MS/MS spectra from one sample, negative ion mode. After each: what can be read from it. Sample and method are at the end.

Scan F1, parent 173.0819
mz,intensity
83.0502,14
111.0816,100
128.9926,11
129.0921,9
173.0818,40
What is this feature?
Likely formula C8H14O4 ([M-H]-, ion C8H13O4-). (p = 0.99).
Candidates for C8H14O4 [M-H]-, with the chance of each: Suberic acid, O=C(O)CCCCCCC(=O)O, p=0.36; 2-Ethyladipic acid, CCC(CCCC(=O)O)C(=O)O, p=0.03; not listed, p=0.61
Peak assignments: 83.0502 C5H7O-; 111.0816 C7H11O-; 129.0921 C7H13O2-; 173.0818 C8H13O4- (precursor)

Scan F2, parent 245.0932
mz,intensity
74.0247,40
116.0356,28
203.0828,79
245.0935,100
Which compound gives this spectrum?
[M-H]- of C13H14N2O3: N-Acetyltryptophan, CC(=O)NC(Cc1c[nH]c2ccccc12)C(=O)O. Likely class: Carboxylic acids and derivatives. (p = 1.00).
Candidates for C13H14N2O3 [M-H]-, with the chance of each: N-Acetyltryptophan, CC(=O)NC(Cc1c[nH]c2ccccc12)C(=O)O, p=1.00; not listed, p=0.00
Peak assignments: 74.0247 C2H4NO2- glycinate; 116.0356 C4H6NO3-; 203.0828 C11H11N2O2-; 245.0935 C13H13N2O3- (precursor)

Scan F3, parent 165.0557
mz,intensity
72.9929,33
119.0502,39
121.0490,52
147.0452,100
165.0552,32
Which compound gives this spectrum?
The ion is C9H9O3-. (p = 1.00).
Peak assignments: 72.9929 C2HO3-; 119.0502 C8H7O-; 147.0452 C9H7O2-; 165.0552 C9H9O3- (precursor)

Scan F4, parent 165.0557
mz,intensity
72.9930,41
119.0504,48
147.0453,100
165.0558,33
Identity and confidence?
The ion is C9H9O3-. (p = 1.00).
Peak assignments: 72.9930 C2HO3-; 119.0504 C8H7O-; 147.0453 C9H7O2-; 165.0558 C9H9O3- (precursor)

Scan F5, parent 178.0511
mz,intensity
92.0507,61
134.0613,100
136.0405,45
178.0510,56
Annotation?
Likely formula C9H9NO3 ([M-H]-, ion C9H8NO3-). (p = 1.00).
Candidates for C9H9NO3 [M-H]-, with the chance of each: N-Acetylanthranilic acid, CC(=O)Nc1ccccc1C(=O)O, p=0.46; 4-Acetamidobenzoic acid, CC(=O)Nc1ccc(C(=O)O)cc1, p=0.19; not listed, p=0.35
Peak assignments: 92.0507 C6H6N-; 134.0613 C8H8NO-; 136.0405 C7H6NO2-; 178.0510 C9H8NO3- (precursor)

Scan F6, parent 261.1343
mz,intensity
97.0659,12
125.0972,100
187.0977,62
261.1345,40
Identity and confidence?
The ion is C12H21O6-. Likely class: Hydroxy acids and derivatives. (p = 1.00).
Peak assignments: 97.0659 C6H9O-; 125.0972 C8H13O-; 187.0977 C9H15O4-; 261.1345 C12H21O6- (precursor)

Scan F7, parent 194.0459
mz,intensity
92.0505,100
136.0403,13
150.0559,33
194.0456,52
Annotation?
Likely formula C9H9NO4 ([M-H]-, ion C9H8NO4-). (p = 1.00).
Candidates for C9H9NO4 [M-H]-, with the chance of each: 4-[(2-hydroxyacetyl)amino]benzoic acid, O=C(CO)Nc1ccc(C(=O)O)cc1 (in silico), p=0.16; not listed, p=0.84
Peak assignments: 92.0505 C6H6N-; 136.0403 C7H6NO2-; 150.0559 C8H8NO2-; 194.0456 C9H8NO4- (precursor)

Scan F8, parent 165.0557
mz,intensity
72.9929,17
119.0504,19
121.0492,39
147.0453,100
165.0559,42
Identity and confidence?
The ion is C9H9O3-. (p = 1.00).
Peak assignments: 72.9929 C2HO3-; 119.0504 C8H7O-; 147.0453 C9H7O2-; 165.0559 C9H9O3- (precursor)

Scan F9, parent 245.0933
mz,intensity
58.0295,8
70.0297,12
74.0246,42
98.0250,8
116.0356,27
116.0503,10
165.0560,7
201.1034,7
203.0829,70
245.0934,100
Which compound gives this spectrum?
Neutral formula C13H14N2O3 ([M-H]-); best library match N-Acetyltryptophan, SMILES CC(O)=NC(Cc1c[nH]c2ccccc12)C(=O)O. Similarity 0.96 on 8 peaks.
Peak assignments: 58.0295 C2H4NO-; 70.0297 C3H4NO-; 74.0246 C2H4NO2- glycinate; 98.0250 C4H4NO2-; 116.0356 C4H6NO3-; 116.0503 C8H6N-; 201.1034 C12H13N2O-; 203.0829 C11H11N2O2-; 245.0934 C13H13N2O3- (precursor)

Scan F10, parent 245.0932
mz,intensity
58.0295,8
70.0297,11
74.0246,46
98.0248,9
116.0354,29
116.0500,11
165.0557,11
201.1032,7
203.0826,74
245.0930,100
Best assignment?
[M-H]-, C13H14N2O3, CC(O)=NC(Cc1c[nH]c2ccccc12)C(=O)O, N-Acetyltryptophan [level 2]. Belongs to Organic acids and derivatives > Carboxylic acids and derivatives. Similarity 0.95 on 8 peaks.
Peak assignments: 58.0295 C2H4NO-; 70.0297 C3H4NO-; 74.0246 C2H4NO2- glycinate; 98.0248 C4H4NO2-; 116.0354 C4H6NO3-; 116.0500 C8H6N-; 201.1032 C12H13N2O-; 203.0826 C11H11N2O2-; 245.0930 C13H13N2O3- (precursor)

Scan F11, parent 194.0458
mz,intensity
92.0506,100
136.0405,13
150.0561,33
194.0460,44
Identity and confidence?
Likely formula C9H9NO4 ([M-H]-, ion C9H8NO4-). Likely class: Benzene and substituted derivatives. (p = 1.00).
Candidates for C9H9NO4 [M-H]-, with the chance of each: 4-[(2-hydroxyacetyl)amino]benzoic acid, O=C(CO)Nc1ccc(C(=O)O)cc1 (in silico), p=0.16; not listed, p=0.84
Peak assignments: 92.0506 C6H6N-; 136.0405 C7H6NO2-; 150.0561 C8H8NO2-; 194.0460 C9H8NO4- (precursor)

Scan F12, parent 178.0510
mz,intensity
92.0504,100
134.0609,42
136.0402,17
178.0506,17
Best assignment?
Likely formula C9H9NO3 ([M-H]-, ion C9H8NO3-). (p = 1.00).
Candidates for C9H9NO3 [M-H]-, with the chance of each: N-Acetylanthranilic acid, CC(=O)Nc1ccccc1C(=O)O, p=0.46; 4-Acetamidobenzoic acid, CC(=O)Nc1ccc(C(=O)O)cc1, p=0.19; not listed, p=0.35
Peak assignments: 92.0504 C6H6N-; 134.0609 C8H8NO-; 136.0402 C7H6NO2-; 178.0506 C9H8NO3- (precursor)

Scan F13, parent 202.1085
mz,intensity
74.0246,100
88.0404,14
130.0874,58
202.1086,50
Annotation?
Likely formula C9H17NO4 ([M-H]-, ion C9H16NO4-). (p = 0.92).
Candidates for C9H17NO4 [M-H]-, with the chance of each: 3-[(2-butan-2-yloxyacetyl)amino]propanoic acid, CCC(C)OCC(=O)NCCC(=O)O, p=0.16; 3-[(2-butoxyacetyl)amino]propanoic acid, CCCCOCC(=O)NCCC(=O)O, p=0.10; 3-[[2-[(2-methylpropan-2-yl)oxy]acetyl]amino]propanoic acid, CC(C)(C)OCC(=O)NCCC(=O)O, p=0.07; not listed, p=0.67
Peak assignments: 74.0246 C2H4NO2-; 88.0404 C3H6NO2-; 130.0874 C6H12NO2-; 202.1086 C9H16NO4- (precursor)

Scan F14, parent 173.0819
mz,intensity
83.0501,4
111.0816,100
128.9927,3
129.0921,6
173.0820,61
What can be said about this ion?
Likely formula C8H14O4 ([M-H]-, ion C8H13O4-). Likely class: Fatty Acyls. (p = 1.00).
Candidates for C8H14O4 [M-H]-, with the chance of each: Suberic acid, O=C(O)CCCCCCC(=O)O, p=0.36; 2-Ethyladipic acid, CCC(CCCC(=O)O)C(=O)O, p=0.03; not listed, p=0.61
Peak assignments: 83.0501 C5H7O-; 111.0816 C7H11O-; 129.0921 C7H13O2-; 173.0820 C8H13O4- (precursor)

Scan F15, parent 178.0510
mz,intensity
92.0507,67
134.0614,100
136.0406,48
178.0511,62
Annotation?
Likely formula C9H9NO3 ([M-H]-, ion C9H8NO3-). (p = 1.00).
Candidates for C9H9NO3 [M-H]-, with the chance of each: N-Acetylanthranilic acid, CC(=O)Nc1ccccc1C(=O)O, p=0.46; 4-Acetamidobenzoic acid, CC(=O)Nc1ccc(C(=O)O)cc1, p=0.19; not listed, p=0.35
Peak assignments: 92.0507 C6H6N-; 134.0614 C8H8NO-; 136.0406 C7H6NO2-; 178.0511 C9H8NO3- (precursor)

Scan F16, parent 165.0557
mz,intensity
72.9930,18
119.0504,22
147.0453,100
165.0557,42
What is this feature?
The ion is C9H9O3-. (p = 1.00).
Peak assignments: 72.9930 C2HO3-; 119.0504 C8H7O-; 147.0453 C9H7O2-; 165.0557 C9H9O3- (precursor)

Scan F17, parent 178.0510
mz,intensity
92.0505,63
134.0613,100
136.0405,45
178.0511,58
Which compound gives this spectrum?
Likely formula C9H9NO3 ([M-H]-, ion C9H8NO3-). (p = 1.00).
Candidates for C9H9NO3 [M-H]-, with the chance of each: N-Acetylanthranilic acid, CC(=O)Nc1ccccc1C(=O)O, p=0.46; 4-Acetamidobenzoic acid, CC(=O)Nc1ccc(C(=O)O)cc1, p=0.19; not listed, p=0.35
Peak assignments: 92.0505 C6H6N-; 134.0613 C8H8NO-; 136.0405 C7H6NO2-; 178.0511 C9H8NO3- (precursor)

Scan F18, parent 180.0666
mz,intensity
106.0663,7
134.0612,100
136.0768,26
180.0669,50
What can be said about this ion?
The ion is C9H10NO3-. (p = 1.00).
Peak assignments: 106.0663 C7H8N-; 134.0612 C8H8NO-; 136.0768 C8H10NO-; 180.0669 C9H10NO3- (precursor)
